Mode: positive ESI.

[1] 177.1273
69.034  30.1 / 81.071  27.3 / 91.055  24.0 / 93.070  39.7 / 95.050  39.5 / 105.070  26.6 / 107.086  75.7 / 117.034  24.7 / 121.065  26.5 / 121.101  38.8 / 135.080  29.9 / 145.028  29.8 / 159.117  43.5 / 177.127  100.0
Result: Fragments: 159.117 C12H15+, 121.101 C9H13+, 107.086 C8H11+, 95.050 C6H7O+, 93.070 C7H9+, 69.034 C4H5O+. Ion formula C12H17O+; adduct and structure open. Collision energy 27.5.

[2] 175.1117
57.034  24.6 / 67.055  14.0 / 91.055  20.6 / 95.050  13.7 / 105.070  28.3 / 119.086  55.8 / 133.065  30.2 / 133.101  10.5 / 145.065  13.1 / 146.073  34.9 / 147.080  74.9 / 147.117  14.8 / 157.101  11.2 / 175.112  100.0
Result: Main product ions: 147.080 C10H11O+, 133.065 C9H9O+, 119.086 C9H11+. Ion formula C12H15O+; adduct and structure open. Collision energy 27.5.

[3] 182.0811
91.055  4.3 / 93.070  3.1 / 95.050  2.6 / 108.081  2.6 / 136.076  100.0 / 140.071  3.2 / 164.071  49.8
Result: Fragments: 164.071 C9H10NO2+, 136.076 C8H10NO+, 91.055 C7H7+. Likely formula C9H11NO3 ([M+H]+, ion C9H12NO3+). Collision energy 27.5.
Possible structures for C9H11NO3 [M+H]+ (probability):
Tyrosine, NC(Cc1ccc(O)cc1)C(=O)O (0.13)
not listed (0.87)

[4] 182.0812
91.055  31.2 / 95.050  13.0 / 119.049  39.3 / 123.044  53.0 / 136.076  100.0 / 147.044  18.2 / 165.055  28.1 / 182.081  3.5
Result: The precursor loses H3N (ammonia) to 165.055, CH2O2 (formic acid (or H2O + CO)) to 136.076. Diagnostic: 136.076 tyrosine immonium, 91.055 benzyl/tropylium. C9H11NO3, seen as [M+H]+. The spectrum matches Tyrosine, C(c1ccc(O)cc1)C(N)C(=O)O (MSI level 2). Collision energy 27.5.

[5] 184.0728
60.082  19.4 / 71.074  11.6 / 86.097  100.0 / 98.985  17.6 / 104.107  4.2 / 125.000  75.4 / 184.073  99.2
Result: Assigned ions: 125.000 C2H6O4P+, 86.097 C5H12N+. [M]+, C5H15NO4P, C[N+](C)(C)CCOP(=O)(O)O, Phosphocholine [level 2]. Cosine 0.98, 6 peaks. Collision energy 27.5.

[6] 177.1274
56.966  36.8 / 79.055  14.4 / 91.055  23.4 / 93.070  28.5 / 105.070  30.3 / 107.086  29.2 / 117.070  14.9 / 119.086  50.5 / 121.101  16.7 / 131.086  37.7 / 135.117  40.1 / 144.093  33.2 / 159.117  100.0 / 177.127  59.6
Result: Main product ions: 159.117 C12H15+, 135.117 C10H15+, 119.086 C9H11+. Ion formula C12H17O+; adduct and structure open. Collision energy 27.5.

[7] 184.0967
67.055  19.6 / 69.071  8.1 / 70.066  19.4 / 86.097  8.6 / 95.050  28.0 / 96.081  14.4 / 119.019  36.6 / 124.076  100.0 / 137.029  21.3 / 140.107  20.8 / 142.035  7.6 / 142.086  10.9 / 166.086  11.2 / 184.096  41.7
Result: Peaks explained: 140.107 C8H14NO+, 124.076 C7H10NO+, 95.050 C6H7O+. Ion formula C9H14NO3+; adduct and structure open. Collision energy 27.5.

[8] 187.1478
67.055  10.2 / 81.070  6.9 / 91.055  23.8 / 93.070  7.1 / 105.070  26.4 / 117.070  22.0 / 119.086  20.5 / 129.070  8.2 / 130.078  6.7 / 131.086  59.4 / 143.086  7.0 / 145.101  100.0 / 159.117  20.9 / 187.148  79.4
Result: Assigned ions: 159.117 C12H15+, 145.101 C11H13+, 131.086 C10H11+, 117.070 C9H9+, 105.070 C8H9+, 91.055 C7H7+. Ion formula C14H19+; adduct and structure open. Collision energy 27.5.

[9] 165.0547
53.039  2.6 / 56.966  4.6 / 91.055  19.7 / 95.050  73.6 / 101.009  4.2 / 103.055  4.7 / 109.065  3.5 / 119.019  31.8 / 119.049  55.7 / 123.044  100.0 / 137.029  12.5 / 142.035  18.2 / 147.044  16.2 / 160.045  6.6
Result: Fragment formulas: 123.044 C7H7O2+, 119.049 C8H7O+, 95.050 C6H7O+, 91.055 C7H7+. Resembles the [M+H-H2O]+ spectrum of Tropic acid (O=C(O)C(CO)c1ccccc1, m/z 149.0597); the precursor differs by +O. Ion formula C9H9O3+. The formula is firmer than the structure. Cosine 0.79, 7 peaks. Collision energy 27.5.

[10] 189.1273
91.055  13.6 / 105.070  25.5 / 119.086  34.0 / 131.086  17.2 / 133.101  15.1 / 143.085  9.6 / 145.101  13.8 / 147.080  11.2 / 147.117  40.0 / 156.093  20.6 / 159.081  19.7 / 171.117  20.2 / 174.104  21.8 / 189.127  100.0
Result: Ion formula C13H17O+; adduct and structure open. Collision energy 27.5.

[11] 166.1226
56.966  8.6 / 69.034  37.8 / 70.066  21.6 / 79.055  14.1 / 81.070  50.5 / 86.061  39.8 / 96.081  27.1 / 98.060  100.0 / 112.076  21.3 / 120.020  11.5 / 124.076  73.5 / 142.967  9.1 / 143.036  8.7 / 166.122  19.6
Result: Fragments: 124.076 C7H10NO+, 98.060 C5H8NO+, 81.070 C6H9+. Ion formula C10H16NO+; adduct and structure open. Collision energy 27.5.

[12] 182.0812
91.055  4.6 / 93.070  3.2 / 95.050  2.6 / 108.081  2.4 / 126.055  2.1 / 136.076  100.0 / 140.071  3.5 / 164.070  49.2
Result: Peaks explained: 164.070 C9H10NO2+, 136.076 C8H10NO+. Likely formula C9H11NO3 ([M+H]+, ion C9H12NO3+). Collision energy 27.5.
Possible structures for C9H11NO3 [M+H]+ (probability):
Tyrosine, NC(Cc1ccc(O)cc1)C(=O)O (0.13)
not listed (0.87)

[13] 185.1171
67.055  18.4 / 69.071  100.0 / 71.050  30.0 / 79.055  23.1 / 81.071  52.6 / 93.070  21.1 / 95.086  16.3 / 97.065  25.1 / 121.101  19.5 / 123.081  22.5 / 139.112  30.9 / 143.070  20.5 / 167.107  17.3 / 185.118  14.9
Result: Assigned ions: 81.071 C6H9+, 69.071 C5H9+. Ion formula C10H17O3+; adduct and structure open. Collision energy 27.5.

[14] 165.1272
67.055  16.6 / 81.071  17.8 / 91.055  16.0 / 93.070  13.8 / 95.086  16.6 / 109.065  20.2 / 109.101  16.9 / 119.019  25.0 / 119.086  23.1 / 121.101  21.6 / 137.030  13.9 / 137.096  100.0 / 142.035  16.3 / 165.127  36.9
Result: Peaks explained: 137.096 C9H13O+, 121.101 C9H13+, 119.086 C9H11+. Ion formula C11H17O+; adduct and structure open. Collision energy 27.5.

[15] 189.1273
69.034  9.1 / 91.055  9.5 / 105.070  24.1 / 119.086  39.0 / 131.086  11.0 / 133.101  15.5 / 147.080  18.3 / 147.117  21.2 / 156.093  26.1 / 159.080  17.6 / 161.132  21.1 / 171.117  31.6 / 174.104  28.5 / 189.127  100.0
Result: Fragment formulas: 171.117 C13H15+, 119.086 C9H11+. Ion formula C13H17O+; adduct and structure open. Collision energy 27.5.

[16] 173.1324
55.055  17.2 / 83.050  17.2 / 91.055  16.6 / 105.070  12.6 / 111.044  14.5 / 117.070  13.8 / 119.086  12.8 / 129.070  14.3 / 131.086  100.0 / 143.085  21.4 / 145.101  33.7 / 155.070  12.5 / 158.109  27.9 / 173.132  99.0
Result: Main product ions: 145.101 C11H13+, 143.085 C11H11+, 131.086 C10H11+, 55.055 C4H7+. Ion formula C13H17+; adduct and structure open. Collision energy 27.5.

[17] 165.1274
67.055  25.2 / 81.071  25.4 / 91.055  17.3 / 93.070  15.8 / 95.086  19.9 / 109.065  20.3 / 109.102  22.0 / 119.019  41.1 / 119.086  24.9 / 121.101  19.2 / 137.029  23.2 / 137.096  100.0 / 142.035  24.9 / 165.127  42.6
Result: Peaks explained: 137.096 C9H13O+, 81.071 C6H9+, 67.055 C5H7+. Ion formula C11H17O+; adduct and structure open. Collision energy 27.5.

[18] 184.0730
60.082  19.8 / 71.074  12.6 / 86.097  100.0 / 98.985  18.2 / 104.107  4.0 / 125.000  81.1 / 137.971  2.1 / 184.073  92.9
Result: Main product ions: 125.000 C2H6O4P+, 104.107 C5H14NO+, 98.985 H4O4P+, 86.097 C5H12N+, 60.082 C3H10N+. [M]+ of Phosphocholine (C5H15NO4P); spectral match. C[N+](C)(C)CCOP(=O)(O)O. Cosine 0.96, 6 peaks. Collision energy 27.5.

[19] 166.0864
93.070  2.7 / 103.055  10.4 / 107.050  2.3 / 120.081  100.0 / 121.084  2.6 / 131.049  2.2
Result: The precursor loses CH2O2 (formic acid (or H2O + CO)) to 120.081. Diagnostic: 120.081 phenylalanine immonium. Neutral formula C9H11NO2 ([M+H]+); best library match Phenylalanine, SMILES C(=O)(O)C(N)Cc1ccccc1. Collision energy 27.5.

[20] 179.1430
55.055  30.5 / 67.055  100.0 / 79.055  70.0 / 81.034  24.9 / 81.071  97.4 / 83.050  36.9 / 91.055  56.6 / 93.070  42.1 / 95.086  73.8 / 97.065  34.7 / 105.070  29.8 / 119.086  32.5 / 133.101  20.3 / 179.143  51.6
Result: Ion formula C12H19O+; adduct and structure open. Collision energy 27.5.

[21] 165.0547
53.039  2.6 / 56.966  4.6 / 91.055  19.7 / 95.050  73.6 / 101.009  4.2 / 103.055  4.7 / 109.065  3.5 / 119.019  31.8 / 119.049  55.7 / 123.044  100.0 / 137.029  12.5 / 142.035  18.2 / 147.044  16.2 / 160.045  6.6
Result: Assigned ions: 123.044 C7H7O2+, 119.049 C8H7O+, 95.050 C6H7O+. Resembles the [M+H-H2O]+ spectrum of Tropic acid (O=C(O)C(CO)c1ccccc1, m/z 149.0597); the precursor differs by +O. That gives C9H9O3+. The link is tentative. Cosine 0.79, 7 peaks. Collision energy 27.5.

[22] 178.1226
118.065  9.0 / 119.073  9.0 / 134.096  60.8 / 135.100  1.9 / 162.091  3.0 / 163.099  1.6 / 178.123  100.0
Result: Fragments: 134.096 C9H12N+, 118.065 C8H8N+. Likely formula C11H15NO ([M+H]+, ion C11H16NO+). Collision energy 27.5.

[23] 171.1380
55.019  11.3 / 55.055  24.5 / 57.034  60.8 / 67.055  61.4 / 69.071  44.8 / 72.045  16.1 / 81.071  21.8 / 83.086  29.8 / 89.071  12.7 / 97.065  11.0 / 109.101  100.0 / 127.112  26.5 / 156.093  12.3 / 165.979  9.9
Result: Main product ions: 127.112 C8H15O+, 109.101 C8H13+, 83.086 C6H11+, 69.071 C5H9+, 67.055 C5H7+, 57.034 C3H5O+. Likely formula C10H18O2 ([M+H]+, ion C10H19O2+). Collision energy 27.5.

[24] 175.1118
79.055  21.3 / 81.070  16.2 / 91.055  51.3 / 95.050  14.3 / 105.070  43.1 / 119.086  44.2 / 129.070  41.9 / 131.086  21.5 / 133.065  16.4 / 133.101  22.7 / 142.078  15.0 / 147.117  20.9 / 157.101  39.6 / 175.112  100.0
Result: Fragment formulas: 157.101 C12H13+, 133.101 C10H13+, 129.070 C10H9+, 119.086 C9H11+, 105.070 C8H9+, 91.055 C7H7+. Ion formula C12H15O+; adduct and structure open. Collision energy 27.5.

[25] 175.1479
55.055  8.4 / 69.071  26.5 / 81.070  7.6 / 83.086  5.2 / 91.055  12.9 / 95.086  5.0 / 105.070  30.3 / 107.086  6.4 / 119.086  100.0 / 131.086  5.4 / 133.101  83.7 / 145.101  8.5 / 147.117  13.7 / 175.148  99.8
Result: Assigned ions: 133.101 C10H13+, 119.086 C9H11+, 105.070 C8H9+, 69.071 C5H9+. Ion formula C13H19+; adduct and structure open. Collision energy 27.5.
Possible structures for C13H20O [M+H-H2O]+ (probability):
2,5,5-trimethyl-1,3,6,7-tetrahydronaphthalen-2-ol, CC1(O)CC=C2C(=CCCC2(C)C)C1 (0.12)
CC1=CC2=CC(O)CC(C)(C)C2CC1 (in silico) (0.03)
not listed (0.85)

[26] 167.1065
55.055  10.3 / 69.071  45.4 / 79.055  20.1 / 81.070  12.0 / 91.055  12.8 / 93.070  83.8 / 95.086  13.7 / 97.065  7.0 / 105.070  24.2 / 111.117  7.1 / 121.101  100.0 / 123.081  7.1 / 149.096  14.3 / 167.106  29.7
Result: Fragment formulas: 121.101 C9H13+, 93.070 C7H9+. Likely formula C10H14O2 ([M+H]+, ion C10H15O2+). Collision energy 27.5.
Possible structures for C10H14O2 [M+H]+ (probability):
Nepetalactone, CC1=COC(=O)C2C(C)CCC12 (0.08)
3-propan-2-ylidene-5-prop-1-en-2-yloxolan-2-one, C=C(C)C1CC(=C(C)C)C(=O)O1 (0.08)
Mintlactone, CC1=C2CCC(C)CC2OC1=O (0.04)
2,4-dimethyl-3-(2-methylprop-1-enyl)-2H-furan-5-one, CC(C)=CC1=C(C)C(=O)OC1C (0.04)
not listed (0.76)

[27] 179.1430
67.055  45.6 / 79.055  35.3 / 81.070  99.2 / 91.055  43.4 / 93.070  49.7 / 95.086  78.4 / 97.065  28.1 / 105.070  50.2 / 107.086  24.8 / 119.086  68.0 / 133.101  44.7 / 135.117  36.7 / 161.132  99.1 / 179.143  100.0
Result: Fragments: 161.132 C12H17+, 95.086 C7H11+, 81.070 C6H9+. Ion formula C12H19O+; adduct and structure open. Collision energy 27.5.
Possible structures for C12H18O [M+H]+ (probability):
2-(cyclohexen-1-yl)cyclohexan-1-one, O=C1CCCCC1C1=CCCCC1 (0.11)
not listed (0.89)

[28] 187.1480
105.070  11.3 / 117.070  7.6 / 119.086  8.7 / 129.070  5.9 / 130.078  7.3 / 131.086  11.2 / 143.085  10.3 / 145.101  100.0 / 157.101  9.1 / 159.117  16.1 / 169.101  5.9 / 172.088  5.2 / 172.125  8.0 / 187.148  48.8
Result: Ion formula C14H19+; adduct and structure open. Collision energy 27.5.

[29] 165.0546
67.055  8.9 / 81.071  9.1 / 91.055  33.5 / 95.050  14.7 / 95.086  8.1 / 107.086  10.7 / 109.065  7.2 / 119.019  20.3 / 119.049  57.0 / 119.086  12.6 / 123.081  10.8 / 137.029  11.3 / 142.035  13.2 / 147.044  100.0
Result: Ion formula C9H9O3+; adduct and structure open. Collision energy 27.5.

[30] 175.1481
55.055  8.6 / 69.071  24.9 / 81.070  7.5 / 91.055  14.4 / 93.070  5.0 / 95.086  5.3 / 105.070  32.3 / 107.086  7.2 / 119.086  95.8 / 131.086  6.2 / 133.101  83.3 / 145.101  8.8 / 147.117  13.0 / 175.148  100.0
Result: Fragment formulas: 147.117 C11H15+, 133.101 C10H13+, 119.086 C9H11+, 105.070 C8H9+, 91.055 C7H7+, 69.071 C5H9+. Ion formula C13H19+; adduct and structure open. Collision energy 27.5.
Possible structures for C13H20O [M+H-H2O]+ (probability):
2,5,5-trimethyl-1,3,6,7-tetrahydronaphthalen-2-ol, CC1(O)CC=C2C(=CCCC2(C)C)C1 (0.12)
CC1=CC2=CC(O)CC(C)(C)C2CC1 (in silico) (0.03)
not listed (0.85)

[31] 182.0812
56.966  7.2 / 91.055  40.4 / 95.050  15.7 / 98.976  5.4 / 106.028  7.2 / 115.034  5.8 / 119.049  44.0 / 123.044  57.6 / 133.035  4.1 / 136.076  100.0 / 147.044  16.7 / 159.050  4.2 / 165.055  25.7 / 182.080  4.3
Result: Main product ions: 165.055 C9H9O3+, 147.044 C9H7O2+, 136.076 C8H10NO+, 123.044 C7H7O2+, 119.049 C8H7O+, 91.055 C7H7+. Neutral formula C9H11NO3 ([M+H]+); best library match Tyrosine, SMILES NC(Cc1ccc(O)cc1)C(=O)O. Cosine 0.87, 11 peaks. Collision energy 27.5.

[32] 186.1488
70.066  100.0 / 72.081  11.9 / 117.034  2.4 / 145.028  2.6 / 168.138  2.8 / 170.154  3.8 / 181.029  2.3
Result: Fragments: 72.081 C4H10N+, 70.066 C4H8N+. Likely formula C10H19NO2 ([M+H]+, ion C10H20NO2+). Collision energy 27.5.

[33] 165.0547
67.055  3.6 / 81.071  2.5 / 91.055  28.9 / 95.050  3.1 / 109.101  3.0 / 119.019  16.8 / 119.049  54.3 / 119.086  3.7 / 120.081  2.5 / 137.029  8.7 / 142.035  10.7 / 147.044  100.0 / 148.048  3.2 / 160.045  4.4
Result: Fragments: 147.044 C9H7O2+, 119.049 C8H7O+, 91.055 C7H7+. Ion formula C9H9O3+; adduct and structure open. Collision energy 27.5.

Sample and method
Species named by the depositors: Vachellia farnesiana
Instrument: Q Exactive
Title: Reference metabolome of Vachellia farnesiana, several tissues, redundant spectra removed
